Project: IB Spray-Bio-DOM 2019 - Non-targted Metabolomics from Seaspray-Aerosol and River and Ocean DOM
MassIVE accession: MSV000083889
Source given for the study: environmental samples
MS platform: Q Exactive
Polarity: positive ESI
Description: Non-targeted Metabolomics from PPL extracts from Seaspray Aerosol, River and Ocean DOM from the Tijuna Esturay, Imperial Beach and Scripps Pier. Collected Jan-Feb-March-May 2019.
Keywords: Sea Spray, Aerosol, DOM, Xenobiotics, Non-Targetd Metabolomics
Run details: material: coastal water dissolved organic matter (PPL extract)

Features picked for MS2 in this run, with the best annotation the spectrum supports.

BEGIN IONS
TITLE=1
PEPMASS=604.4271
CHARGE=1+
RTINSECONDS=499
81.0703 5 C6H9+
83.0857 5 C6H11+
85.1014 42 C6H13+
87.0441 15 C4H7O2+
88.0757 7
89.0599 100 C4H9O2+
95.0493 5 C6H7O+
101.0600 4 C5H9O2+
103.0755 8 C5H11O2+
105.0697 5 C8H9+
107.0704 5 C4H11O3+
109.0650 5 C7H9O+
115.0757 6 C6H11O2+
117.0548 8 C5H9O3+
117.0912 19 C6H13O2+
129.1275 9 C8H17O+
131.0701 13 C6H11O3+
133.0860 52
135.0805 5 C9H11O+
161.1173 6 C8H17O3+
173.1535 13 C10H21O2+
177.1126 24 C8H17O4+
199.1689 4 C12H23O2+
209.1171 4 C12H17O3+
217.1806 6 C12H25O3+
260.2226 10 C14H30NO3+
414.2975 4
587.3995 5 C28H59O12+ (loss of NH3)
END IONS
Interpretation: Ion C28H62NO12+, likely [M+NH4]+ of C28H58O12; structure open.
Candidates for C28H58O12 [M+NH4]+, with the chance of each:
CCCCCCOCCOCCOCCOCCOCCOCCOCCOCCOCCOCCOCCO, p=0.49
CCC(C)CCOCCOCCOCCOCCOCCOCCOCCOCCOCCOCCOCCO (in silico), p=0.04
something else, p=0.47

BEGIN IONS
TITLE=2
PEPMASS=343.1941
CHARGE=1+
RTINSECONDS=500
81.0702 8 C6H9+
85.1014 17 C6H13+
91.0542 7 C7H7+
93.0701 7 C7H9+
95.0857 10 C7H11+
104.0621 11 C8H8+•
105.0700 7 C8H9+
107.0493 11 C7H7O+
107.0858 6 C8H11+
109.1014 6 C8H13+
117.0700 10 C9H9+
119.0856 6 C9H11+
121.0648 8 C8H9O+
121.1014 6 C9H13+
131.0857 15 C10H11+
145.1013 16 C11H13+ (loss of C7H18O4S)
151.0215 9 C8H7OS+ (loss of C10H24O3)
159.1171 9 C12H15+ (loss of C6H16O4S)
167.0163 7 C8H7O2S+ (loss of C10H24O2)
171.0112 55 C7H7O3S+ (loss of C11H24O)
185.0269 100 C8H9O3S+ (loss of C10H22O)
195.0478 8
199.0426 35 C9H11O3S+ (loss of C9H20O)
209.0639 7
213.0583 19 C10H13O3S+ (loss of C8H18O)
227.0738 8 C11H15O3S+ (loss of C7H16O)
241.0897 5 C12H17O3S+ (loss of C6H14O)
325.1745 5
END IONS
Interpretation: Ion C18H31O4S+, likely [M+H]+ of C18H30O4S; structure open.
Candidates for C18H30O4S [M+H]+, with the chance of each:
O=S(=O)(O)c1ccc(CCCCCCCCCCCCO)cc1 (in silico), p=0.13
something else, p=0.87

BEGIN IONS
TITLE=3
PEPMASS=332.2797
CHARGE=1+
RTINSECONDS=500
88.0758 98 C4H10NO+
106.0864 100 C4H12NO2+
253.2164 14
314.2693 46 C18H36NO3+ (loss of H2O)
332.2804 22 C18H38NO4+ (precursor)
END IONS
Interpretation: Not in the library, but it fragments like 3-hydroxytetradecanoyl GABA (CCCCCCCCCCCC(O)CC(=O)NCCCC(=O)O) offset by +2.0157 = +H2. So [M+H]+ of C18H37NO4. Reads as two more hydrogens (a reduced form). Treat the relationship as a lead only.

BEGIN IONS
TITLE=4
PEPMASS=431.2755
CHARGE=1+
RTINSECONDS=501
81.0701 12 C6H9+
88.0395 31 C3H6NO2+
95.0856 13 C7H11+
97.0649 16 C6H9O+
106.0500 26 C3H8NO3+
115.0755 100 C6H11O2+
118.0500 64 C4H8NO3+
123.1169 6 C9H15+
129.0911 96 C7H13O2+
135.1172 4 C10H15+
137.1326 42 C10H17+
147.1017 74 C7H15O3+
180.1384 73 C11H18NO+
223.1448 8 C12H19N2O2+
242.1755 38 C13H24NO3+ (loss of C8H15NO4)
285.1812 77 C14H25N2O4+ (loss of C7H14O3)
359.2043 27
369.2390 12 C19H33N2O5+ (loss of C2H6O2)
END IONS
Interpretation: Ion C21H39N2O7+, likely [M+H]+ of C21H38N2O7; structure open.

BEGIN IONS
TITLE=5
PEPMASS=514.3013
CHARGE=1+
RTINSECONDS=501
87.0443 19 C4H7O2+
89.0599 86 C4H9O2+
128.0622 4
131.0704 43 C6H11O3+
133.0861 59
139.1119 9 C9H15O+
143.0858 12 C11H11+
145.0861 20 C7H13O3+
169.0648 6 C12H9O+
171.0807 100 C12H11O+
175.0970 4 C8H15O4+
177.1124 15 C8H17O4+
183.1382 7 C11H19O2+
197.0963 16 C14H13O+
215.1071 33 C14H15O2+
259.1334 7 C16H19O3+
497.2744 7 C26H41O9+ (loss of NH3)
END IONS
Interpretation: Ion C26H44NO9+, likely [M+NH4]+ of C26H40O9; structure open. Class: Naphthalenes.

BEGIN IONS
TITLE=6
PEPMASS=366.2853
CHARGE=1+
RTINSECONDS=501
81.0702 10 C6H9+
86.0602 22
97.0650 4 C6H9O+
99.0805 26 C6H11O+
101.0962 6 C6H13O+
115.0755 18 C6H11O2+
117.0548 10 C5H9O3+
117.0912 11 C6H13O2+
146.0813 100
157.1225 57 C9H17O2+
175.1327 5 C9H19O3+ (loss of C9H21NO3)
185.0269 8
349.2591 10 C18H37O6+ (loss of NH3)
END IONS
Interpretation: Composition C18H40NO6+; not identified further.

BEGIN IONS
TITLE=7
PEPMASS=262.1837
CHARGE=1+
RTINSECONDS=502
81.0701 8 C6H9+ (loss of C7H19NO2S)
83.0857 7 C6H11+ (loss of C7H17NO2S)
87.0264 6 C4H7S+ (loss of C9H21NO2)
93.0700 12 C7H9+ (loss of C6H19NO2S)
95.0856 11 C7H11+ (loss of C6H17NO2S)
97.0649 16 C6H9O+ (loss of C7H19NOS)
107.0856 15 C8H11+ (loss of C5H17NO2S)
109.1013 6 C8H13+ (loss of C5H15NO2S)
111.0806 5 C7H11O+ (loss of C6H17NOS)
111.1169 6 C8H15+ (loss of C5H13NO2S)
135.1169 72 C10H15+ (loss of C3H13NO2S)
143.0891 55 C8H15S+ (loss of C5H13NO2)
153.1275 100 C10H17O+ (loss of C3H11NOS)
157.1047 6 C9H17S+ (loss of C4H11NO2)
185.0997 10 C10H17OS+ (loss of C3H11NO)
185.1538 36 C11H21O2+ (loss of C2H7NS)
245.1573 66 C13H25O2S+ (loss of NH3)
END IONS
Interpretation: Best formula C13H27NO2S as [M+H]+; not identified further.

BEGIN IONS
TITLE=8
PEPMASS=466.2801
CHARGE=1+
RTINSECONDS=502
89.0598 7
107.0492 5 C7H7O+
133.0860 6
135.0806 67 C9H11O+
161.0963 4 C11H13O+
179.1068 36 C11H15O2+
223.1332 100 C13H19O3+
267.1594 19 C15H23O4+ (loss of C10H17NO3)
END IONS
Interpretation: Ion C25H40NO7+, likely [M+NH4]+ of C25H36O7; structure open. Class: Benzene and substituted derivatives.
Candidates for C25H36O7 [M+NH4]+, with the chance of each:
CC(C)(c1ccc(OCCOCCO)cc1)c1ccc(OCCOCCOCCO)cc1 (in silico), p=0.21
something else, p=0.79

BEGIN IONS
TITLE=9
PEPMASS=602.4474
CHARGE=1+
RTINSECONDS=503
87.0442 15 C4H7O2+
89.0599 10 C4H9O2+
99.0807 4 C6H11O+
101.0598 9 C5H9O2+
103.0755 68 C5H11O2+
115.0755 12 C6H11O2+
117.0548 9 C5H9O3+
117.0911 62 C6H13O2+
131.0704 100 C6H11O3+
133.0862 9
145.0861 27 C7H13O3+
161.1174 27 C8H17O3+
175.0968 6 C8H15O4+
175.1331 24 C9H19O3+
219.1591 8 C11H23O4+
233.1747 8 C12H25O4+
END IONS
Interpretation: Ion C29H64NO11+, likely [M+NH4]+ of C29H60O11; structure open.

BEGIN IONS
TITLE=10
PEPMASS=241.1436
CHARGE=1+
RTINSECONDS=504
79.0545 10 C6H7+ (loss of C7H14O4)
81.0701 8 C6H9+ (loss of C7H12O4)
91.0544 8 C7H7+ (loss of C6H14O4)
93.0700 21 C7H9+ (loss of C6H12O4)
95.0856 8 C7H11+ (loss of C6H10O4)
105.0700 20 C8H9+ (loss of C5H12O4)
106.0732 11
107.0492 8 C7H7O+ (loss of C6H14O3)
107.0856 24 C8H11+ (loss of C5H10O4)
111.0442 50 C6H7O2+ (loss of C7H14O2)
119.0857 8 C9H11+ (loss of C4H10O4)
121.0650 11 C8H9O+ (loss of C5H12O3)
121.1013 39 C9H13+ (loss of C4H8O4)
123.0806 7 C8H11O+ (loss of C5H10O3)
125.0962 13 C8H13O+ (loss of C5H8O3)
131.0856 15 C10H11+ (loss of C3H10O4)
135.1169 19
137.0599 8 C8H9O2+ (loss of C5H12O2)
139.1118 8 C9H15O+ (loss of C4H6O3)
145.1013 21
149.0963 42 C10H13O+ (loss of C3H8O3)
163.1119 43 C11H15O+ (loss of C2H6O3)
167.1068 100 C10H15O2+ (loss of C3H6O2)
181.1225 13 C11H17O2+ (loss of C2H4O2)
191.1068 24 C12H15O2+ (loss of CH6O2)
209.1175 13 C12H17O3+ (loss of CH4O)
223.1331 35 C13H19O3+ (loss of H2O)
241.1432 45 C13H21O4+ (precursor)
END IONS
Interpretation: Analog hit: Methyl jasmonate | CCC=CCC1C(=O)CCC1CC(=O)OC | [M+H]+ | delta +15.9949 | +O. So [M+H]+ of C13H20O4. Treat the relationship as a lead only.

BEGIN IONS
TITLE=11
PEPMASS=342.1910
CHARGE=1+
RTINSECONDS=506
117.0547 60 C5H9O3+
151.0755 5 C9H11O2+ (loss of C8H17NO4)
175.1118 6 C12H15O+ (loss of C5H13NO5)
177.0548 28 C10H9O3+ (loss of C7H19NO3)
205.1225 44 C13H17O2+ (loss of C4H11NO4)
265.1438 24 C15H21O4+ (loss of C2H7NO2)
307.1544 100 C17H23O5+ (loss of H2O + NH3)
END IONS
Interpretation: Ion C17H28NO6+, likely [M+NH4]+ of C17H24O6; structure open.

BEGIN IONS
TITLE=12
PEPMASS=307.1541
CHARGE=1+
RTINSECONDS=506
95.0857 4 C7H11+
117.0547 39 C5H9O3+ (loss of C12H14O2)
133.0649 8 C9H9O+ (loss of C8H14O4)
147.0442 10 C9H7O2+ (loss of C8H16O3)
161.0964 5 C11H13O+ (loss of C6H10O4)
175.1120 22 C12H15O+ (loss of C5H8O4)
177.0548 66 C10H9O3+ (loss of C7H14O2)
205.1226 100 C13H17O2+ (loss of C4H6O3)
247.1328 4 C15H19O3+ (loss of C2H4O2)
265.1436 5 C15H21O4+ (loss of C2H2O)
307.1548 63 C17H23O5+ (precursor)
END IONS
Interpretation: Composition C17H23O5+; not identified further. May be an in-source fragment of 11.

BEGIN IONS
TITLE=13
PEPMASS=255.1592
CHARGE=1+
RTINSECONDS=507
93.0700 5 C7H9+ (loss of C7H14O4)
95.0857 8 C7H11+ (loss of C7H12O4)
105.0336 5 C7H5O+ (loss of C7H18O3)
107.0856 7 C8H11+ (loss of C6H12O4)
109.1013 17 C8H13+ (loss of C6H10O4)
111.0806 4 C7H11O+ (loss of C7H12O3)
121.1014 5 C9H13+ (loss of C5H10O4)
125.0963 5 C8H13O+ (loss of C6H10O3)
135.0806 6 C9H11O+ (loss of C5H12O3)
135.1169 6 C10H15+ (loss of C4H8O4)
137.0963 6 C9H13O+ (loss of C5H10O3)
139.0755 14 C8H11O2+ (loss of C6H12O2)
145.1013 5 C11H13+ (loss of C3H10O4)
149.0963 4 C10H13O+ (loss of C4H10O3)
149.1327 13 C11H17+ (loss of C3H6O4)
151.1484 10 C11H19+ (loss of C3H4O4)
163.1118 4 C11H15O+ (loss of C3H8O3)
167.1434 8 C11H19O+ (loss of C3H4O3)
177.1278 5 C12H17O+ (loss of C2H6O3)
191.1071 6 C12H15O2+ (loss of C2H8O2)
191.1434 6 C13H19O+ (loss of CH2O2 + H2O)
195.1382 100 C12H19O2+ (loss of C2H4O2)
205.1227 5 C13H17O2+ (loss of CH6O2)
209.0968 9
237.1478 5 C14H21O3+ (loss of H2O)
255.1582 11 C14H23O4+ (precursor)
END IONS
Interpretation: Composition C14H23O4+; not identified further.

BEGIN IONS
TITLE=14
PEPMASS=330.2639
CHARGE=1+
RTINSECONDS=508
81.0701 4 C6H9+
88.0759 100 C4H10NO+
95.0857 5 C7H11+
100.0759 7 C5H10NO+
106.0865 65 C4H12NO2+
115.0757 4
128.1437 6
157.1226 5
214.9675 4
269.2118 21 C16H29O3+ (loss of C2H7NO)
312.2540 15 C18H34NO3+ (loss of H2O)
330.2659 49 C18H36NO4+ (precursor)
END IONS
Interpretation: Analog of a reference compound (O=C(CCCCCCCCCO)N(CCO)CCO); mass difference +54.0470, +C4H6. So [M+H]+ of C18H35NO4. The formula is firmer than the structure.

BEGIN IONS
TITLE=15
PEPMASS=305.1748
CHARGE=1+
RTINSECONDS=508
81.0702 7 C6H9+
95.0856 7 C7H11+
107.0856 13 C8H11+ (loss of C10H14O4)
133.0651 6 C9H9O+ (loss of C9H16O3)
133.1014 5
137.0599 5 C8H9O2+ (loss of C10H16O2)
143.0858 6 C11H11+ (loss of C7H14O4)
157.1014 8 C12H13+ (loss of C6H12O4)
159.1168 5 C12H15+ (loss of C6H10O4)
171.0806 21 C12H11O+ (loss of C6H14O3)
171.1169 6 C13H15+ (loss of C5H10O4)
173.0959 5 C12H13O+ (loss of C6H12O3)
185.0963 10 C13H13O+ (loss of C5H12O3)
185.1327 7 C14H17+ (loss of C4H8O4)
199.1120 7 C14H15O+ (loss of C4H10O3)
199.1484 21 C15H19+ (loss of C3H6O4)
203.1074 10 C13H15O2+ (loss of C5H10O2)
209.1328 13 C16H17+ (loss of C2H8O4)
227.1435 68 C16H19O+ (loss of C2H6O3)
241.1590 20 C17H21O+ (loss of CH2O2 + H2O)
245.1178 7 C15H17O3+ (loss of C3H8O)
245.1544 12 C16H21O2+ (loss of C2H4O2)
255.1383 6 C17H19O2+ (loss of CH6O2)
259.1696 19 C17H23O2+ (loss of CH2O2)
273.1492 34 C17H21O3+ (loss of CH4O)
287.1648 30 C18H23O3+ (loss of H2O)
287.2006 7
305.1752 100 C18H25O4+ (precursor)
END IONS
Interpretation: Composition C18H25O4+; not identified further.

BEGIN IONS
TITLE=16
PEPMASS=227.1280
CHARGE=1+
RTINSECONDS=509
79.0545 15 C6H7+ (loss of C6H12O4)
91.0543 15 C7H7+ (loss of C5H12O4)
93.0700 23 C7H9+ (loss of C5H10O4)
101.0598 5 C5H9O2+ (loss of C7H10O2)
107.0492 24 C7H7O+ (loss of C5H12O3)
107.0856 12 C8H11+ (loss of C4H8O4)
117.0700 44 C9H9+ (loss of C3H10O4)
119.0856 4 C9H11+ (loss of C3H8O4)
121.0649 57 C8H9O+ (loss of C4H10O3)
129.0547 6 C6H9O3+ (loss of C6H10O)
135.0805 100 C9H11O+ (loss of C3H8O3)
145.0649 11 C10H9O+ (loss of C2H10O3)
163.0755 92 C10H11O2+ (loss of C2H8O2)
167.1068 7 C10H15O2+ (loss of C2H4O2)
195.1017 19 C11H15O3+ (loss of CH4O)
227.1278 6 C12H19O4+ (precursor)
END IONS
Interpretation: Ion C12H19O4+, likely [M+H]+ of C12H18O4; structure open.
Candidates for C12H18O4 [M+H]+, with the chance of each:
dimethyl deca-2,4-dienedioate, COC(=O)C=CC=CCCCCC(=O)OC, p=0.30
dimethyl 2-[(4E)-hepta-4,6-dienyl]propanedioate, C=CC=CCCCC(C(=O)OC)C(=O)OC, p=0.03
something else, p=0.67

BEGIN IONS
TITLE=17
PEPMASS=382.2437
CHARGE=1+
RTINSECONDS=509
87.0442 10 C4H7O2+
117.0547 14 C5H9O3+
145.0860 100 C7H13O3+
END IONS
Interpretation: Ion C17H36NO8+, likely [M+NH4]+ of C17H32O8; structure open.

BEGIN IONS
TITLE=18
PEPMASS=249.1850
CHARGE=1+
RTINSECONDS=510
83.0493 6 C5H7O+ (loss of C11H18O)
85.0650 25 C5H9O+ (loss of C11H16O)
95.0856 6 C7H11+ (loss of C9H14O2)
99.0805 26 C6H11O+ (loss of C10H14O)
107.0856 12 C8H11+ (loss of C8H14O2)
109.1013 7 C8H13+ (loss of C8H12O2)
119.0857 8 C9H11+ (loss of C7H14O2)
121.1013 21 C9H13+ (loss of C7H12O2)
123.0805 9 C8H11O+ (loss of C8H14O)
133.1013 12
137.0963 6 C9H13O+ (loss of C7H12O)
147.1169 12 C11H15+ (loss of C5H10O2)
151.1119 22 C10H15O+ (loss of C6H10O)
161.0962 5 C11H13O+ (loss of C5H12O)
165.1276 49 C11H17O+ (loss of C5H8O)
171.1169 7 C13H15+ (loss of C3H10O2)
175.1119 11 C12H15O+ (loss of C4H10O)
189.0911 6
189.1274 12 C13H17O+ (loss of C3H8O)
189.1639 10 C14H21+ (loss of C2H4O2)
191.1432 9 C13H19O+ (loss of C3H6O)
203.1434 6 C14H19O+ (loss of C2H6O)
205.1588 10 C14H21O+ (loss of C2H4O)
207.1744 5 C14H23O+ (loss of C2H2O)
217.1223 6
231.1395 5
231.1746 21 C16H23O+ (loss of H2O)
249.1852 100 C16H25O2+ (precursor)
END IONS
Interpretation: Composition C16H25O2+; not identified further.

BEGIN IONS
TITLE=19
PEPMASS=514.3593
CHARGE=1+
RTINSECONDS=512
87.0442 4 C4H7O2+
117.0548 11 C5H9O3+
117.0911 6 C6H13O2+
131.0705 100 C6H11O3+
145.0861 26 C7H13O3+
189.1124 5 C9H17O4+
END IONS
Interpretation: Ion C24H52NO10+, likely [M+NH4]+ of C24H48O10; structure open. Class: Organooxygen compounds.
Candidates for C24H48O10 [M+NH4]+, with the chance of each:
CC(O)COC(C)COC(C)COC(C)COC(C)COC(C)COC(C)COC(C)C(=O)O (in silico), p=0.13
CC(O)COC(C)COC(C)COC(C)COC(C)COC(C)COC(C)COCCC(=O)O, p=0.10
CC(O)COC(C)COC(C)COC(C)C(=O)OC(C)COC(C)COC(C)COC(C)CO, p=0.04
something else, p=0.73

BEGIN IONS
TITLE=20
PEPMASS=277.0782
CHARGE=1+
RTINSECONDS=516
165.0700 100 C13H9+ (loss of C6H5Cl)
171.1380 92
199.0310 15 C13H8Cl+ (loss of C6H6)
241.1014 23 C19H13+ (loss of HCl)
242.1091 23 C19H14+•
277.0782 83 C19H14Cl+ (precursor)
END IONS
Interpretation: Composition C19H14Cl+; not identified further.
